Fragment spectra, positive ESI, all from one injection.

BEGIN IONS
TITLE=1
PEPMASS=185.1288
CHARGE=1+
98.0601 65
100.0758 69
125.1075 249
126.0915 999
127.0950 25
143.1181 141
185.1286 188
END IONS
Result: Ion formula C9H17N2O2+; adduct and structure open. Likely class: Pyrrolidines. Retention time: 36 s.
Peaks:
  98.0601: C5H8NO+ (C4H9NO lost)
  100.0758: C5H10NO+ (C4H7NO lost)
  125.1075: C7H13N2+ (C2H4O2 lost)
  126.0915: C7H12NO+ (C2H5NO lost)
  143.1181: C7H15N2O+ (C2H2O lost)
  185.1286: precursor

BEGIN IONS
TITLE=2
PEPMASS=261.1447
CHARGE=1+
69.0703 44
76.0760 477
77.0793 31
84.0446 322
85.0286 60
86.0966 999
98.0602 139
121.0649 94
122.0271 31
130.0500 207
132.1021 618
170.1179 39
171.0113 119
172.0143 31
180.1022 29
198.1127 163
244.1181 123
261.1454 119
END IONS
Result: [M+H]+ of C11H20N2O5. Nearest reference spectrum gamma-Glutamylleucine, OC(=O)C(CC(C)C)NC(=O)CCC(N)C(=O)O; the fit is partial, so an isomer is as likely. Class: Organic acids and derivatives > Carboxylic acids and derivatives. Retention time: 40 s.
Peaks:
  84.0446: C4H6NO+ (C7H15NO4 lost)
  86.0966: C5H12N+ (C6H9NO5 lost)
  130.0500: C5H8NO3+ (C6H13NO2 lost)
  132.1021: C6H14NO2+ (C5H7NO3 lost)
  170.1179: C9H16NO2+ (C2H5NO3 lost)
  198.1127: C10H16NO3+ (CH5NO2 lost)
  244.1181: C11H18NO5+ (NH3 lost)
  261.1454: precursor

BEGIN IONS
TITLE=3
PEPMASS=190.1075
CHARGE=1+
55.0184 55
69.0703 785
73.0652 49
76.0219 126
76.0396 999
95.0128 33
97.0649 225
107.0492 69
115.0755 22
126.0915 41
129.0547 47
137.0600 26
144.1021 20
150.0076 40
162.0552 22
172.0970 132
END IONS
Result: Level 3: related to the [M+H]+ ion of 3-hydroxynonanoyl glycine, CCCCCCC(O)CC(=O)NCC(=O)O, with -C3H6 (-42.0470 Da). So [M+H]+ of C8H15NO4. Treat the relationship as a lead only. Retention time: 40 s.
Peaks:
  55.0184: C3H3O+ (C5H13NO3 lost)
  69.0703: C5H9+ (C3H7NO4 lost)
  76.0396: C2H6NO2+ (C6H10O2 lost)
  97.0649: C6H9O+ (C2H7NO3 lost)
  126.0915: C7H12NO+ (CH2O2 + H2O lost)
  172.0970: C8H14NO3+ (H2O lost)

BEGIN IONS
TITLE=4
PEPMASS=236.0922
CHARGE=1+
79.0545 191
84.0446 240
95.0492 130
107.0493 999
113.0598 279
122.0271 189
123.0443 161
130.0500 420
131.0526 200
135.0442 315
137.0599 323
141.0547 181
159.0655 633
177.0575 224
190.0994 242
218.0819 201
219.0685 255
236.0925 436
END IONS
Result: Ion formula C12H14NO4+; adduct and structure open. Retention time: 42 s.
Peaks:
  79.0545: C6H7+ (C6H7NO4 lost)
  84.0446: C4H6NO+ (C8H8O3 lost)
  95.0492: C6H7O+ (C6H7NO3 lost)
  107.0493: C7H7O+ (C5H7NO3 lost)
  113.0598: C6H9O2+ (C6H5NO2 lost)
  123.0443: C7H7O2+ (C5H7NO2 lost)
  130.0500: C5H8NO3+ (C7H6O lost)
  135.0442: C8H7O2+ (C4H7NO2 lost)
  137.0599: C8H9O2+ (C4H5NO2 lost)
  141.0547: C7H9O3+ (C5H5NO lost)
  159.0655: C7H11O4+ (C5H3N lost)
  218.0819: C12H12NO3+ (H2O lost)
  236.0925: precursor

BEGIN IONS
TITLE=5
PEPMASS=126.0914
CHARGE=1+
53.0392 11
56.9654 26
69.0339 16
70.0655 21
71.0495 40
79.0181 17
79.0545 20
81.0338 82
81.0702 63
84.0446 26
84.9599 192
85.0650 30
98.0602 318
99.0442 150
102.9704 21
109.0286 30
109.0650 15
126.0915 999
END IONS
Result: Ion formula C7H12NO+; adduct and structure open. Possibly formed in the source. Retention time: 43 s.
Peaks:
  69.0339: C4H5O+ (C3H7N lost)
  70.0655: C4H8N+ (C3H4O lost)
  71.0495: C4H7O+ (C3H5N lost)
  79.0545: C6H7+ (CH5NO lost)
  81.0338: C5H5O+ (C2H7N lost)
  81.0702: C6H9+ (CH3NO lost)
  84.0446: C4H6NO+ (C3H6 lost)
  85.0650: C5H9O+ (C2H3N lost)
  98.0602: C5H8NO+ (C2H4 lost)
  109.0650: C7H9O+ (NH3 lost)
  126.0915: precursor

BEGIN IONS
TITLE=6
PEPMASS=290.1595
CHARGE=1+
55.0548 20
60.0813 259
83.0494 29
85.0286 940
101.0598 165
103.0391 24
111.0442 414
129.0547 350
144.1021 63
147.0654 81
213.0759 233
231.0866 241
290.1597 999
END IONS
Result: Lipid CAR 6:1;O2 (C13H23NO6, [M+H]+), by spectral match. Retention time: 45 s.
Peaks:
  55.0548: C4H7+
  60.0813: C3H10N+
  83.0494: C5H7O+
  85.0286: C4H5O2+
  101.0598: C5H9O2+ (C8H15NO4 lost)
  103.0391: C4H7O3+ (C9H17NO3 lost)
  111.0442: C6H7O2+ (C7H17NO4 lost)
  129.0547: C6H9O3+ (C7H15NO3 lost)
  144.1021: C7H14NO2+ (C6H10O4 lost)
  213.0759: C10H13O5+ (C3H11NO lost)
  231.0866: C10H15O6+ (C3H9N lost)
  290.1597: precursor

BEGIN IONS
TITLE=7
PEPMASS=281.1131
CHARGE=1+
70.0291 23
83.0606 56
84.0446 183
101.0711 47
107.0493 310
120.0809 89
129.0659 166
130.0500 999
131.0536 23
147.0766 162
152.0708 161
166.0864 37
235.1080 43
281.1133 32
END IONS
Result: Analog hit: a known compound | NC(=O)CCC(NC(=O)CCc1ccccc1)C(=O)O | [M+H]+ | delta +1.9793 | +O -CH2. Formula C13H16N2O5, [M+H]+. Retention time: 46 s.
Peaks:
  83.0606: C4H7N2+ (C9H10O5 lost)
  84.0446: C4H6NO+ (C9H11NO4 lost)
  101.0711: C4H9N2O+ (C9H8O4 lost)
  107.0493: C7H7O+ (C6H10N2O4 lost)
  129.0659: C5H9N2O2+ (C8H8O3 lost)
  130.0500: C5H8NO3+ (C8H9NO2 lost)
  147.0766: C5H11N2O3+ (C8H6O2 lost)
  152.0708: C8H10NO2+ (C5H7NO3 lost)
  281.1133: precursor

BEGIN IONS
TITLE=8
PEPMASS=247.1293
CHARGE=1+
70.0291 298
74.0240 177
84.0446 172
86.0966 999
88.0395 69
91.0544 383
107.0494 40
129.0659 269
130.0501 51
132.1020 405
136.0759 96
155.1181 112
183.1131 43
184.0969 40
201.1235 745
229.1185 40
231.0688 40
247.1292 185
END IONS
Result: C10H19N2O5+; most likely C10H18N2O5 as [M+H]+. No structure assigned. Retention time: 46 s.
Peaks:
  70.0291: C3H4NO+ (C7H15NO4 lost)
  74.0240: C2H4NO2+ (C8H15NO3 lost)
  84.0446: C4H6NO+ (C6H13NO4 lost)
  86.0966: C5H12N+ (C5H7NO5 lost)
  88.0395: C3H6NO2+ (C7H13NO3 lost)
  91.0544: C7H7+ (C3H12N2O5 lost)
  129.0659: C5H9N2O2+ (C5H10O3 lost)
  130.0501: C5H8NO3+ (C5H11NO2 lost)
  132.1020: C6H14NO2+ (C4H5NO3 lost)
  136.0759: C8H10NO+ (C2H9NO4 lost)
  155.1181: C8H15N2O+ (C2H4O4 lost)
  183.1131: C9H15N2O2+ (CH2O2 + H2O lost)
  201.1235: C9H17N2O3+ (CH2O2 lost)
  229.1185: C10H17N2O4+ (H2O lost)
  247.1292: precursor
Structure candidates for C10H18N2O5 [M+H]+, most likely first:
  Asp-Ile, CCC(C)C(NC(=O)C(N)CC(=O)O)C(=O)O 0.07
  beta-Asp-Ile, CCC(C)C(NC(=O)CC(N)C(=O)O)C(=O)O 0.03
  beta-Aspartylleucine, CC(C)CC(NC(=O)CC(N)C(=O)O)C(=O)O 0.03
  not listed 0.87

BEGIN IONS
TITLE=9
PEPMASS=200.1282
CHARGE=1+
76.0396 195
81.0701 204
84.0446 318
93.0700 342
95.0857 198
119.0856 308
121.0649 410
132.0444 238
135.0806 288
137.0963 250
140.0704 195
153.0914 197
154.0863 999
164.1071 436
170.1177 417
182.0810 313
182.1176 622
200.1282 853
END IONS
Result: Ion formula C10H18NO3+; adduct and structure open. Retention time: 46 s.
Peaks:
  76.0396: C2H6NO2+ (C8H12O lost)
  81.0701: C6H9+ (C4H9NO3 lost)
  84.0446: C4H6NO+ (C6H12O2 lost)
  93.0700: C7H9+ (C3H9NO3 lost)
  95.0857: C7H11+ (C3H7NO3 lost)
  119.0856: C9H11+ (CH7NO3 lost)
  121.0649: C8H9O+ (C2H9NO2 lost)
  135.0806: C9H11O+ (CH7NO2 lost)
  137.0963: C9H13O+ (CH5NO2 lost)
  140.0704: C7H10NO2+ (C3H8O lost)
  153.0914: C9H13O2+ (CH5NO lost)
  154.0863: C8H12NO2+ (C2H6O lost)
  164.1071: C10H14NO+ (2 H2O lost)
  170.1177: C9H16NO2+ (CH2O lost)
  182.1176: C10H16NO2+ (H2O lost)
  200.1282: precursor

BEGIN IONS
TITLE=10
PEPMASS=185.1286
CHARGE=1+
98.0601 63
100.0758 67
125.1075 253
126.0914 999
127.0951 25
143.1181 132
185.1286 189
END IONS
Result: Ion formula C9H17N2O2+; adduct and structure open. Likely class: Pyrrolidines. Retention time: 46 s.
Peaks:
  98.0601: C5H8NO+ (C4H9NO lost)
  100.0758: C5H10NO+ (C4H7NO lost)
  125.1075: C7H13N2+ (C2H4O2 lost)
  126.0914: C7H12NO+ (C2H5NO lost)
  143.1181: C7H15N2O+ (C2H2O lost)
  185.1286: precursor

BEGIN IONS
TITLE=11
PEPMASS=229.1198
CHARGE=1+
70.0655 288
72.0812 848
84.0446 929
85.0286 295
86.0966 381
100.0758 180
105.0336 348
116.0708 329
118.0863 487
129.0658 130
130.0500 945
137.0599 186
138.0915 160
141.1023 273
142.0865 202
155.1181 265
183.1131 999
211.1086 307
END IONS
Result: Ion formula C10H17N2O4+; adduct and structure open. Likely class: Carboxylic acids and derivatives. Retention time: 48 s.
Peaks:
  70.0655: C4H8N+ (C6H9NO4 lost)
  72.0812: C4H10N+ (C6H7NO4 lost)
  84.0446: C4H6NO+ (C6H11NO3 lost)
  85.0286: C4H5O2+ (C6H12N2O2 lost)
  86.0966: C5H12N+ (C5H5NO4 lost)
  100.0758: C5H10NO+ (C5H7NO3 lost)
  105.0336: C7H5O+ (C3H12N2O3 lost)
  116.0708: C5H10NO2+ (C5H7NO2 lost)
  118.0863: C5H12NO2+ (C5H5NO2 lost)
  129.0658: C5H9N2O2+ (C5H8O2 lost)
  130.0500: C5H8NO3+ (C5H9NO lost)
  137.0599: C8H9O2+ (C2H8N2O2 lost)
  138.0915: C8H12NO+ (C2H5NO3 lost)
  141.1023: C7H13N2O+ (C3H4O3 lost)
  142.0865: C7H12NO2+ (C3H5NO2 lost)
  155.1181: C8H15N2O+ (C2H2O3 lost)
  183.1131: C9H15N2O2+ (CH2O2 lost)
  211.1086: C10H15N2O3+ (H2O lost)
Structure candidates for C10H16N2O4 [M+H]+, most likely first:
  Pyroglutamylvaline, CC(C)C(NC(=O)C1CCC(=O)N1)C(=O)O 0.29
  3-(3,6-dioxo-5-propan-2-ylpiperazin-2-yl)propanoic acid, CC(C)C1NC(=O)C(CCC(=O)O)NC1=O 0.07
  not listed 0.64

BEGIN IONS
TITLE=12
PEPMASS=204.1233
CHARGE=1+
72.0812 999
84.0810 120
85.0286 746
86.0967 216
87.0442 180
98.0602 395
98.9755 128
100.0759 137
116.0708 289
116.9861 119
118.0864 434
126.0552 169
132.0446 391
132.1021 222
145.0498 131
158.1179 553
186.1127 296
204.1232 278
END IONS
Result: Ion formula C9H18NO4+; adduct and structure open. Likely class: Carboxylic acids and derivatives. Retention time: 49 s.
Peaks:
  72.0812: C4H10N+ (C5H8O4 lost)
  84.0810: C5H10N+ (C4H8O4 lost)
  85.0286: C4H5O2+ (C5H13NO2 lost)
  86.0967: C5H12N+ (C4H6O4 lost)
  87.0442: C4H7O2+ (C5H11NO2 lost)
  98.0602: C5H8NO+ (C4H10O3 lost)
  100.0759: C5H10NO+ (C4H8O3 lost)
  116.0708: C5H10NO2+ (C4H8O2 lost)
  118.0864: C5H12NO2+ (C4H6O2 lost)
  126.0552: C6H8NO2+ (C3H10O2 lost)
  132.1021: C6H14NO2+ (C3H4O2 lost)
  145.0498: C6H9O4+ (C3H9N lost)
  158.1179: C8H16NO2+ (CH2O2 lost)
  186.1127: C9H16NO3+ (H2O lost)
  204.1232: precursor

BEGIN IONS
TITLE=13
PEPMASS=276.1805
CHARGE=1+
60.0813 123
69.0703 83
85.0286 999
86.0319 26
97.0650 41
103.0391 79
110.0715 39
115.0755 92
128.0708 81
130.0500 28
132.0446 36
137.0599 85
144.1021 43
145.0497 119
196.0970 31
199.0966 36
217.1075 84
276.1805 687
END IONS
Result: Fragments are those of a acylcarnitine. Mass fits CAR 6:0;O, C13H25NO5, as [M+H]+. Retention time: 50 s.
Peaks:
  60.0813: C3H10N+
  69.0703: C5H9+
  85.0286: C4H5O2+ (C9H21NO3 lost)
  97.0650: C6H9O+ (C7H17NO4 lost)
  103.0391: C4H7O3+ (C9H19NO2 lost)
  115.0755: C6H11O2+ (C7H15NO3 lost)
  128.0708: C6H10NO2+ (C7H16O3 lost)
  137.0599: C8H9O2+ (C5H17NO3 lost)
  144.1021: C7H14NO2+ (C6H12O3 lost)
  145.0497: C6H9O4+ (C7H17NO lost)
  217.1075: C10H17O5+ (C3H9N lost)
  276.1805: precursor

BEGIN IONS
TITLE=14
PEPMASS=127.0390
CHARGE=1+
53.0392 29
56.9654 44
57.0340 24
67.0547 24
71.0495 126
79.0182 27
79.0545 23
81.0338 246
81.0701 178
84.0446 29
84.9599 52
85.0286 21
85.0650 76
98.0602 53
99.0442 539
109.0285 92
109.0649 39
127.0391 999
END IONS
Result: Ion formula C6H7O3+; adduct and structure open. Retention time: 51 s.
Peaks:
  53.0392: C4H5+ (C2H2O3 lost)
  57.0340: C3H5O+ (C3H2O2 lost)
  71.0495: C4H7O+ (C2O2 lost)
  79.0182: C5H3O+ (CH4O2 lost)
  81.0338: C5H5O+ (CH2O2 lost)
  99.0442: C5H7O2+ (CO lost)
  109.0285: C6H5O2+ (H2O lost)
  127.0391: precursor

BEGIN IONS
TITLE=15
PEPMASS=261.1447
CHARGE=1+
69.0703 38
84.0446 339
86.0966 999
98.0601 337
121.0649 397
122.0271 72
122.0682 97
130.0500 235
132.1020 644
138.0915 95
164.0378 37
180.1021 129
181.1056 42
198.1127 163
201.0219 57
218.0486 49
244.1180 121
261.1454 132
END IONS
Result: Tentative: gamma-Glutamylleucine (C11H20N2O5, [M+H]+), OC(=O)C(CC(C)C)NC(=O)CCC(N)C(=O)O, or a close isomer. Retention time: 52 s.
Peaks:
  84.0446: C4H6NO+ (C7H15NO4 lost)
  86.0966: C5H12N+ (C6H9NO5 lost)
  130.0500: C5H8NO3+ (C6H13NO2 lost)
  132.1020: C6H14NO2+ (C5H7NO3 lost)
  198.1127: C10H16NO3+ (CH5NO2 lost)
  244.1180: C11H18NO5+ (NH3 lost)
  261.1454: precursor

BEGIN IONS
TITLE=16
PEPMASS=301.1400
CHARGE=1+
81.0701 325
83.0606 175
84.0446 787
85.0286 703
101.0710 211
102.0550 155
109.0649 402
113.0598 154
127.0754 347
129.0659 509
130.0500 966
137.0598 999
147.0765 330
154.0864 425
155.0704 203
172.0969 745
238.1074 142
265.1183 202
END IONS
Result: C13H21N2O6+; most likely C13H20N2O6 as [M+H]+. No structure assigned. Likely class: Carboxylic acids and derivatives. Retention time: 56 s.
Peaks:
  81.0701: C6H9+
  83.0606: C4H7N2+
  84.0446: C4H6NO+
  85.0286: C4H5O2+
  101.0710: C4H9N2O+
  102.0550: C4H8NO2+ (C9H13NO4 lost)
  109.0649: C7H9O+ (C6H12N2O5 lost)
  113.0598: C6H9O2+ (C7H12N2O4 lost)
  127.0754: C7H11O2+ (C6H10N2O4 lost)
  129.0659: C5H9N2O2+ (C8H12O4 lost)
  130.0500: C5H8NO3+ (C8H13NO3 lost)
  137.0598: C8H9O2+ (C5H12N2O4 lost)
  147.0765: C5H11N2O3+ (C8H10O3 lost)
  154.0864: C8H12NO2+ (C5H9NO4 lost)
  155.0704: C8H11O3+ (C5H10N2O3 lost)
  172.0969: C8H14NO3+ (C5H7NO3 lost)
  238.1074: C12H16NO4+ (CH5NO2 lost)
  265.1183: C13H17N2O4+ (2 H2O lost)

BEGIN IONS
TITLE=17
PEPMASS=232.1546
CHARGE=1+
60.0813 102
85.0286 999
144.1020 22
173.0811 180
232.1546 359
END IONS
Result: acylcarnitine; CAR 4:0; C11H21NO4; [M+H]+. Retention time: 56 s.
Peaks:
  60.0813: C3H10N+ (C8H12O4 lost)
  85.0286: C4H5O2+ (C7H17NO2 lost)
  173.0811: C8H13O4+ (C3H9N lost)
  232.1546: precursor

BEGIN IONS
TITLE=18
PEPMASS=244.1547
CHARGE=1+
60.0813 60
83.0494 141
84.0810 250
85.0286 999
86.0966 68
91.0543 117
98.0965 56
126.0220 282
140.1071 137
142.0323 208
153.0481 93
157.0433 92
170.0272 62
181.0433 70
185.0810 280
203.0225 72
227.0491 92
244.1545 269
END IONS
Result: CAR 5:1, C12H21NO4, [M+H]+; acylcarnitine by its class-specific fragments. The chain is known only by its carbons and double bonds. Retention time: 59 s.
Peaks:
  60.0813: C3H10N+ (C9H12O4 lost)
  83.0494: C5H7O+ (C7H15NO3 lost)
  84.0810: C5H10N+ (C7H12O4 lost)
  85.0286: C4H5O2+ (C8H17NO2 lost)
  86.0966: C5H12N+ (C7H10O4 lost)
  91.0543: C7H7+ (C5H15NO4 lost)
  98.0965: C6H12N+ (C6H10O4 lost)
  140.1071: C8H14NO+ (C4H8O3 lost)
  185.0810: C9H13O4+ (C3H9N lost)
  244.1545: precursor

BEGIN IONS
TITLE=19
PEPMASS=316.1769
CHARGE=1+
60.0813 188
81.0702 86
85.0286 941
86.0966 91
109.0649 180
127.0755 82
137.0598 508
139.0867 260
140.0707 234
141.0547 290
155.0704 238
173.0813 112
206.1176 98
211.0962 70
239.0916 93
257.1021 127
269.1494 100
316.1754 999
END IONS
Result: Level 3: CAR 8:2;O2 | C15H25NO6 | [M+H]+. Retention time: 59 s.
Peaks:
  60.0813: C3H10N+
  81.0702: C6H9+
  85.0286: C4H5O2+
  86.0966: C5H12N+
  109.0649: C7H9O+
  127.0755: C7H11O2+ (C8H15NO4 lost)
  137.0598: C8H9O2+ (C7H17NO4 lost)
  140.0707: C7H10NO2+ (C8H16O4 lost)
  141.0547: C7H9O3+ (C8H17NO3 lost)
  155.0704: C8H11O3+ (C7H15NO3 lost)
  173.0813: C8H13O4+ (C7H13NO2 lost)
  206.1176: C12H16NO2+ (C3H10O4 lost)
  211.0962: C11H15O4+ (C4H11NO2 lost)
  239.0916: C12H15O5+ (C3H11NO lost)
  257.1021: C12H17O6+ (C3H9N lost)
  316.1754: precursor

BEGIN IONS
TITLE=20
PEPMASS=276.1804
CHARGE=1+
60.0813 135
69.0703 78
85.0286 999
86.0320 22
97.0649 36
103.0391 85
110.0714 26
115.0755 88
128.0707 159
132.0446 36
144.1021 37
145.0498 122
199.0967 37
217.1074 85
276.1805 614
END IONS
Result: CAR 6:0;O, C13H25NO5, [M+H]+; acylcarnitine by its class-specific fragments. Retention time: 62 s.
Peaks:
  60.0813: C3H10N+
  69.0703: C5H9+
  85.0286: C4H5O2+ (C9H21NO3 lost)
  103.0391: C4H7O3+ (C9H19NO2 lost)
  115.0755: C6H11O2+ (C7H15NO3 lost)
  128.0707: C6H10NO2+ (C7H16O3 lost)
  145.0498: C6H9O4+ (C7H17NO lost)
  217.1074: C10H17O5+ (C3H9N lost)
  276.1805: precursor

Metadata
Source: Homo sapiens
Mass spectrometer: Q Exactive
Material: urine
Extract: methanol
Clinical group: healthy
Method: C18 positive ESI, Q Exactive
Project: Amerindians UrbanizationGradient
Tags: feces, urine, skin, urban
Accession: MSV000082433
